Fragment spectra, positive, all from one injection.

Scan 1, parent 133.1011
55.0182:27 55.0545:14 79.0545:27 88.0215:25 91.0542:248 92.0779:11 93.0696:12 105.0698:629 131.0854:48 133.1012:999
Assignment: Fragments: 105.0698 C8H9+, 91.0542 C7H7+, 79.0545 C6H7+. The ion is C10H13+. Possibly formed in the source. Retention 11.3 min.

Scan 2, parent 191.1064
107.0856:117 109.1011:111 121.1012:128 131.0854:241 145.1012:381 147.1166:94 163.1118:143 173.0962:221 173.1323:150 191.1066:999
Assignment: Peaks explained: 173.0962 C12H13O+, 163.1118 C11H15O+, 145.1012 C11H13+, 131.0854 C10H11+. The ion is C12H15O2+. Retention 11.3 min.

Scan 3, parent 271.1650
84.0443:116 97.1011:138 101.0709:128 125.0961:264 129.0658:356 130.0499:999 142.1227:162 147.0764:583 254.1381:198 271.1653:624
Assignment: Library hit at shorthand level: FA 8:1 amide of glutamine | C13H22N2O4 | [M+H]+. (N-acyl amide). Retention 11.2 min.

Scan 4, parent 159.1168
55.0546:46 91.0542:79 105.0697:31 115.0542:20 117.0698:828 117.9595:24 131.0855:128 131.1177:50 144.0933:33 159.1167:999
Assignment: The ion is C12H15+. Possibly formed in the source. Retention 11.4 min.

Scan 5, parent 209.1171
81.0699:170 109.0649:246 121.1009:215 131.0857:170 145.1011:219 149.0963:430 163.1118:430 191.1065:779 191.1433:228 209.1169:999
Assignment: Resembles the [M+H]+ spectrum of a known compound (CC(C(=O)O)=C1CCC2(C)CCC(=O)C(C)C2C1=O, m/z 265.1434); the precursor differs by -C3H4O. That gives C12H16O3 ([M+H]+). The scaffold is a hypothesis. Retention 11.2 min.

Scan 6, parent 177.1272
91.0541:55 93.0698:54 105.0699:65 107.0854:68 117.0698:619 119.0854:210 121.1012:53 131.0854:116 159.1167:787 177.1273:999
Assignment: The ion is C12H17O+. Retention 11.0 min.

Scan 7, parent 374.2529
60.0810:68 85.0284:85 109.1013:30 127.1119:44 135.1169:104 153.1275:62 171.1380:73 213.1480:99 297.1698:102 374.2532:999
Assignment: acylcarnitine; CAR 12:1;O2; C19H35NO6; [M+H]+. Retention 11.3 min.

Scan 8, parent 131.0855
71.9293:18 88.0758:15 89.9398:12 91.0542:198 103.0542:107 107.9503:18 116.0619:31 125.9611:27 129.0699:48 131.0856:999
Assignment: Fragment formulas: 103.0542 C8H7+, 91.0542 C7H7+. The ion is C10H11+. Retention 11.4 min.

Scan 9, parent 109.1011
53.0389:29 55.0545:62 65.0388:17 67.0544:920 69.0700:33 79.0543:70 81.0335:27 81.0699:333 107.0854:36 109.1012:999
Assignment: The ion is C8H13+. Possibly formed in the source. Retention 11.4 min.

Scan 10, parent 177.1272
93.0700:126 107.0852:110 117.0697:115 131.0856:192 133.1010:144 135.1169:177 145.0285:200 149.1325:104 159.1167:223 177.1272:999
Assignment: The ion is C12H17O+. Retention 11.2 min.

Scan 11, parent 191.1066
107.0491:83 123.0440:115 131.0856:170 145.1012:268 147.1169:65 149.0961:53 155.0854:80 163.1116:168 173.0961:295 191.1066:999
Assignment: Fragments: 173.0961 C12H13O+, 163.1116 C11H15O+, 145.1012 C11H13+, 131.0856 C10H11+, 123.0440 C7H7O2+, 107.0491 C7H7O+. The ion is C12H15O2+. Retention 11.2 min.

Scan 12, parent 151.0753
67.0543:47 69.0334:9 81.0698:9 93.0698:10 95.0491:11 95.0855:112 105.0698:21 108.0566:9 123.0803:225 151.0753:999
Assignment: Peaks explained: 123.0803 C8H11O+, 95.0855 C7H11+. The ion is C9H11O2+. Retention 11.1 min.

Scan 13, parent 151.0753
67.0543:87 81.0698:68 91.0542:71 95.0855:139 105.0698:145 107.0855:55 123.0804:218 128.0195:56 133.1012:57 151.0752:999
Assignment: Fragment formulas: 123.0804 C8H11O+, 105.0698 C8H9+, 95.0855 C7H11+, 91.0542 C7H7+, 81.0698 C6H9+, 67.0543 C5H7+. The ion is C9H11O2+. Retention 11.2 min.

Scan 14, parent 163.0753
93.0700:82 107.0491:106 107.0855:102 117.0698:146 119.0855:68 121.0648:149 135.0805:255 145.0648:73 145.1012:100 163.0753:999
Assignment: The ion is C10H11O2+. Retention 11.2 min.

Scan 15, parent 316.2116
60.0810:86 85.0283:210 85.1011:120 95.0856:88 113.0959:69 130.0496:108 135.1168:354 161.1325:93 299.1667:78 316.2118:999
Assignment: acylcarnitine; CAR 9:1;O; C16H29NO5; [M+H]+. Retention 11.3 min.

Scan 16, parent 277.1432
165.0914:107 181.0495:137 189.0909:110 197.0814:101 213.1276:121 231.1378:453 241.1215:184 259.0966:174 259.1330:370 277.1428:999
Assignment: Peaks explained: 259.1330 C16H19O3+, 241.1215 C16H17O2+, 231.1378 C15H19O2+. The ion is C16H21O4+. Retention 11.2 min.
Ranked candidates: Tocopheronic acid, CC1=C(C)C(=O)C(CCC(C)(O)CCC(=O)O)=C(C)C1=O as [M+H-H2O]+: 0.16; CC(=CCC1=C(C)C(=O)C(C)=C(C)C1=O)CCC(=O)O as [M+H]+: 0.10; CC1=C(C)C(=O)C(CCC2(C)CCC(=O)O2)=C(C)C1=O as [M+H]+: 0.05; something else: 0.69

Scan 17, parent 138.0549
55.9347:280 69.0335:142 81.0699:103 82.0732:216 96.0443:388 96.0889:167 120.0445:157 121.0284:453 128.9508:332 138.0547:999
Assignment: The ion is C7H8NO2+. This ion alone may not settle the call. Retention 11.0 min.

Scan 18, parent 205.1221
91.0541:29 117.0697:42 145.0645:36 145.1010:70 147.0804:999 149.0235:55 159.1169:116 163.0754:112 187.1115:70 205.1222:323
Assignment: Main product ions: 187.1115 C13H15O+, 163.0754 C10H11O2+, 159.1169 C12H15+, 147.0804 C10H11O+. The ion is C13H17O2+. Retention 11.3 min.

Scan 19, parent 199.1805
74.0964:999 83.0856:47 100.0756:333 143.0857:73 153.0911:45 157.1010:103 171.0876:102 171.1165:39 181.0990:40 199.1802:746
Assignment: Ion C11H23N2O+, likely [M+H]+ of C11H22N2O; structure open. Likely class: Organic carbonic acids and derivatives. Retention 11.2 min.
Ranked candidates for C11H22N2O [M+H]+: 3-cyclohexyl-1,1-diethylurea, CCN(CC)C(=O)NC1CCCCC1: 0.27; something else: 0.73

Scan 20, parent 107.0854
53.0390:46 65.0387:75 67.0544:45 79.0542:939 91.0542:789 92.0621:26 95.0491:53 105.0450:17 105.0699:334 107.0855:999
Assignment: Main product ions: 91.0542 C7H7+, 79.0542 C6H7+. The ion is C8H11+. Retention 11.2 min.

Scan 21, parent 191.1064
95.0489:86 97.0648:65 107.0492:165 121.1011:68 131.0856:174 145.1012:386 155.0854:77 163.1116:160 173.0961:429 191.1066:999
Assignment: The ion is C12H15O2+. Retention 11.4 min.

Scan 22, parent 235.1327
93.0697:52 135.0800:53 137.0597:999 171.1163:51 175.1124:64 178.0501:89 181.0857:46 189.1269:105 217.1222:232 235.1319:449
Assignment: The ion is C14H19O3+. Retention 11.3 min.

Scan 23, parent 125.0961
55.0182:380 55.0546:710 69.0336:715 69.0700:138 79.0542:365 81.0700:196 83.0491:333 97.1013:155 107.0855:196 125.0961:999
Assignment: The ion is C8H13O+. Possibly formed in the source. Retention 11.1 min.

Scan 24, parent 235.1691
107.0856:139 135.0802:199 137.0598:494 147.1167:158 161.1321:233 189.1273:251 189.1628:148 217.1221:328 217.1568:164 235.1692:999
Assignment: The ion is C15H23O2+. Retention 11.1 min.
Ranked candidates for C15H22O2 [M+H]+: Valerenic acid, CC(=CC1CCC(C)C2CCC(C)=C12)C(=O)O: 0.27; something else: 0.73

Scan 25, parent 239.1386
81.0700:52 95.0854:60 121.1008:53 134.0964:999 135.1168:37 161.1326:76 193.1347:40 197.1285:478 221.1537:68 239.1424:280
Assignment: Fragments: 197.1285 C10H17N2O2+, 134.0964 C9H12N+, 121.1008 C9H13+, 95.0854 C7H11+, 81.0700 C6H9+. The ion is C12H19N2O3+. Likely class: Carboxylic acids and derivatives. Retention 11.3 min.

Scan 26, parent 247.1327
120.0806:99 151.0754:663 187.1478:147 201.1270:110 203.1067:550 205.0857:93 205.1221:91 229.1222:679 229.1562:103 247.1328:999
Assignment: Assigned ions: 229.1222 C15H17O2+, 203.1067 C13H15O2+, 151.0754 C9H11O2+. Level 4: C15H19O3+. Retention 11.2 min.

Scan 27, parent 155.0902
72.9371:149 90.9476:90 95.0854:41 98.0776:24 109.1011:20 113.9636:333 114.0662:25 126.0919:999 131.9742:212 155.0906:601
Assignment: No annotation. Retention 11.3 min.

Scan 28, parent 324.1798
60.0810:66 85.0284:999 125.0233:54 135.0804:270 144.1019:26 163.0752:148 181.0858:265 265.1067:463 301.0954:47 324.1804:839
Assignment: Peaks explained: 265.1067 C14H17O5+, 181.0858 C10H13O3+, 163.0752 C10H11O2+, 135.0804 C9H11O+, 85.0284 C4H5O2+, 60.0810 C3H10N+. The ion is C17H26NO5+. Retention 11.4 min.

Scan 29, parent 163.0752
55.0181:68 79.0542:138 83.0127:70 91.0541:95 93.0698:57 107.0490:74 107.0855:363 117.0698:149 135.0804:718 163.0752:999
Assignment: The ion is C10H11O2+. Retention 11.3 min.

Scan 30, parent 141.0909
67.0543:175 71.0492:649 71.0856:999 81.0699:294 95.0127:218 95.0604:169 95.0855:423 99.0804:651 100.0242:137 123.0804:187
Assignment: The ion is C8H13O2+. Retention 11.3 min.

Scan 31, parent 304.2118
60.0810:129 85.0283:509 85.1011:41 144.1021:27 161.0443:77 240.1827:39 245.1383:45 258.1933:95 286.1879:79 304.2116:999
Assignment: [M+H]+ of CAR 8:0;O, C15H29NO5 (rule-based lipid annotation). The places of the oxygens and of any double bond are not determined. Retention 11.3 min.

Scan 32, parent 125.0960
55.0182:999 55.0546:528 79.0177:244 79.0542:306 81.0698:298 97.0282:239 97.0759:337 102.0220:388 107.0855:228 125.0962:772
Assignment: The ion is C8H13O+. Possibly formed in the source. Retention 11.4 min.

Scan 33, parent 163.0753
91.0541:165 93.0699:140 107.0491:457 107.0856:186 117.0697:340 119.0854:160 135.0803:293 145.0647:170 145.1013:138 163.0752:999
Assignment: Peaks explained: 117.0697 C9H9+, 107.0491 C7H7O+. The ion is C10H11O2+. Possibly formed in the source. Retention 11.0 min.

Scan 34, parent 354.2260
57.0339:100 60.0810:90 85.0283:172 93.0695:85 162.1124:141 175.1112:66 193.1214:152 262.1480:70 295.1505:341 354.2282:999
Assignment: Assigned ions: 193.1214 C12H17O2+, 162.1124 C7H16NO3+, 85.0283 C4H5O2+, 57.0339 C3H5O+. [M+H]+ of CAR 12:3;O, C19H31NO5 (rule-based lipid annotation). Only the carbons, unsaturation and extra oxygens of the chain are known. Retention 11.0 min.

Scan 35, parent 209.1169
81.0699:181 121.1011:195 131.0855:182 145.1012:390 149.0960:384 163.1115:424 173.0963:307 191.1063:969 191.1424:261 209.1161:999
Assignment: The ion is C12H17O3+. Retention 11.0 min.

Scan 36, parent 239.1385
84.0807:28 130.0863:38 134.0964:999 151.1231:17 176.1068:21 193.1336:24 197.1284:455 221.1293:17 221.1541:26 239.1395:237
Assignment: Assigned ions: 197.1284 C10H17N2O2+, 134.0964 C9H12N+. The ion is C12H19N2O3+. Likely class: Carboxylic acids and derivatives. Retention 11.2 min.

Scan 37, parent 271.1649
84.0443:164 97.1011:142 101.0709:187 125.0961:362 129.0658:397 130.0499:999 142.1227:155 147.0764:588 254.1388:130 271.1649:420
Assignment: Peaks explained: 147.0764 C5H11N2O3+, 130.0499 C5H8NO3+, 129.0658 C5H9N2O2+, 125.0961 C8H13O+, 101.0709 C4H9N2O+, 84.0443 C4H6NO+. Lipid FA 8:1 amide of glutamine (C13H22N2O4, [M+H]+), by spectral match. Retention 11.1 min.

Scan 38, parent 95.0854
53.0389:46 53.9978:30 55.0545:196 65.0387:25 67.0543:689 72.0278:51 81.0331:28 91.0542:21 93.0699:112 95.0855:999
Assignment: Peaks explained: 67.0543 C5H7+, 55.0545 C4H7+, 53.0389 C4H5+. The ion is C7H11+. Retention 11.0 min.

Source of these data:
Organism or sample type: Homo sapiens
Material: urine
Method: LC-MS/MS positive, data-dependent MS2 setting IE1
Treatment: nonsmokers
Project: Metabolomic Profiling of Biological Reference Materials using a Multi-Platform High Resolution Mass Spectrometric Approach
